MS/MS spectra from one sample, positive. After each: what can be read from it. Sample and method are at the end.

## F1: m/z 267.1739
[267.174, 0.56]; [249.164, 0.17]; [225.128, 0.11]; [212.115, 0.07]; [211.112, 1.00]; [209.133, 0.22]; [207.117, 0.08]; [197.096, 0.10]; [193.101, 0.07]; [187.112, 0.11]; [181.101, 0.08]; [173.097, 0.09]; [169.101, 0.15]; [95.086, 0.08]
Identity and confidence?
Composition C19H23O+; not identified further. Elutes at 4.0 min.

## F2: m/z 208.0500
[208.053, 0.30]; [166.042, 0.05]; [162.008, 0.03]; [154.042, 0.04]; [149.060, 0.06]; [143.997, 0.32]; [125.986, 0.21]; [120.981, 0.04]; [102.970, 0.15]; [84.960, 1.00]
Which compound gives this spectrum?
Unknown. Elutes at 4.2 min.

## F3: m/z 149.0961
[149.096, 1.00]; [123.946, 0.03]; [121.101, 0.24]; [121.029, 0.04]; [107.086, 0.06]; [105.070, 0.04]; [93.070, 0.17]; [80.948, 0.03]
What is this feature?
Fragments: 121.101 C9H13+, 107.086 C8H11+, 93.070 C7H9+. Composition C10H13O+; not identified further. Elutes at 7.4 min.
Ranked candidates for C10H12O [M+H]+: Mesitaldehyde, Cc1cc(C)c(C=O)c(C)c1 (9%) | Cuminaldehyde, CC(C)c1ccc(C=O)cc1 (3%) | 2,4,5-trimethylbenzaldehyde, Cc1cc(C)c(C=O)cc1C (3%) | something else (85%)

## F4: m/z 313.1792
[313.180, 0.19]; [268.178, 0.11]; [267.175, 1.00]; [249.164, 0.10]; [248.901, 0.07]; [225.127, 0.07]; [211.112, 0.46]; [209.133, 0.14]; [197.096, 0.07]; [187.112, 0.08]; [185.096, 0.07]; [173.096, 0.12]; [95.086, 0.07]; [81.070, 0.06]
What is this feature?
Assigned ions: 267.175 C19H23O+, 211.112 C15H15O+, 209.133 C16H17+. Composition C20H25O3+; not identified further. Elutes at 4.0 min.

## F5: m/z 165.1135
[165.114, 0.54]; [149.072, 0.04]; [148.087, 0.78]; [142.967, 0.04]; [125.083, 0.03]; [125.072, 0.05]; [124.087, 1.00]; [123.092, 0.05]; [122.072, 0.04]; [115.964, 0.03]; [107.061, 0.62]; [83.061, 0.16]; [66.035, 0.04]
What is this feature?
Composition C8H13N4+; not identified further. Elutes at 11.7 min.

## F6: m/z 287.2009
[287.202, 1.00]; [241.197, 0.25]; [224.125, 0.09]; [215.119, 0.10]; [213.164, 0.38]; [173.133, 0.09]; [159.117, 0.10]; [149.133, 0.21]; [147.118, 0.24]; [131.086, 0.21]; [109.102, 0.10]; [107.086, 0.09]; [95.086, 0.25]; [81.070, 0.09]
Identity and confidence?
Composition C19H27O2+; not identified further. Elutes at 5.4 min.

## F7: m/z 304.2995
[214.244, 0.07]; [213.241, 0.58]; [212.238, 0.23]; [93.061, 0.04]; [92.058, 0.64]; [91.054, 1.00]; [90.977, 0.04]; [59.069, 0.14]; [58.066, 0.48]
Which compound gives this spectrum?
[M]+ of C21H38N: Benzododecinium, CCCCCCCCCCCC[N+](C)(C)Cc1ccccc1, or an isomer much like it. Likely class: Benzene and substituted derivatives. Elutes at 6.2 min.
Ranked candidates for C21H38N [M]+: Benzododecinium, CCCCCCCCCCCC[N+](C)(C)Cc1ccccc1 (99%) | something else (1%)

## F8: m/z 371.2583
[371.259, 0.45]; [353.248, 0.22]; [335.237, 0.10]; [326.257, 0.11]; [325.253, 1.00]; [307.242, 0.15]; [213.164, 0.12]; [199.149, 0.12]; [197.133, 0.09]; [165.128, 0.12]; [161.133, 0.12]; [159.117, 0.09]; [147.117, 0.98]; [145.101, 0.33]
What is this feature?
Composition C24H35O3+; not identified further. Elutes at 5.5 min.

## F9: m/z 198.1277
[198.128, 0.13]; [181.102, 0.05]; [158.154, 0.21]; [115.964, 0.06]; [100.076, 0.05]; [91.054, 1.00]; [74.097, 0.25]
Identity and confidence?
Main product ions: 181.102 C14H13+, 91.054 C7H7+. Composition C14H16N+; not identified further. Likely class: Benzene and substituted derivatives. Elutes at 11.6 min.

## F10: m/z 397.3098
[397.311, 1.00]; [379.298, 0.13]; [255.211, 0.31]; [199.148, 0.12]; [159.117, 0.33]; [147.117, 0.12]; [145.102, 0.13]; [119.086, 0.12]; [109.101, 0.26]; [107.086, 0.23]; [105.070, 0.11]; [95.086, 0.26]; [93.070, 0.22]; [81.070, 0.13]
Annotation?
Assigned ions: 255.211 C19H27+, 159.117 C12H15+, 109.101 C8H13+, 95.086 C7H11+. Composition C27H41O2+; not identified further. Elutes at 5.4 min.

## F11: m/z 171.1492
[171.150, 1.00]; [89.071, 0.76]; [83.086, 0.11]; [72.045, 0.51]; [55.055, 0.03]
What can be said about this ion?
Ion C9H19N2O+, likely [M+H]+ of C9H18N2O; structure open. Elutes at 11.4 min.
Ranked candidates for C9H18N2O [M+H]+: 3-Cyclohexyl-1,1-dimethylurea, CN(C)C(=O)NC1CCCCC1 (28%) | something else (72%)

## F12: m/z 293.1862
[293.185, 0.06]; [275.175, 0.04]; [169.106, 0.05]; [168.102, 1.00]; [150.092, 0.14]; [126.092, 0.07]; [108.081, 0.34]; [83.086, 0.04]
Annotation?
Composition C16H25N2O3+; not identified further. Elutes at 4.9 min.

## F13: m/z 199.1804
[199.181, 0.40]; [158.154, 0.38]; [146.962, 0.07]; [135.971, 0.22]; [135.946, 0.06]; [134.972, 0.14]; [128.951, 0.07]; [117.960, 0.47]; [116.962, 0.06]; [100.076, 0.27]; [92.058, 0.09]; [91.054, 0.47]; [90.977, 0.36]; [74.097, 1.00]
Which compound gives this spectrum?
Composition C11H23N2O+; not identified further. Elutes at 6.4 min.

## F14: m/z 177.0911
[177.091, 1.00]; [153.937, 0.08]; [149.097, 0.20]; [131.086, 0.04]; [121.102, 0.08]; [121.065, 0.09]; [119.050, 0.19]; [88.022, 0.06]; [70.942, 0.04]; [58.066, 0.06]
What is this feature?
Composition C11H13O2+; not identified further. Elutes at 8.0 min.

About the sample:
Organism: Rattus norvegicus
Instrument: Q Exactive
Preparation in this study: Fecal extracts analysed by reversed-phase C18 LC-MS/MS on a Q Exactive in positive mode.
Treatment: control diet
Setting: chronic disruption of rhythms
Material: feces
Project: ONR Primary - Rat - fecal
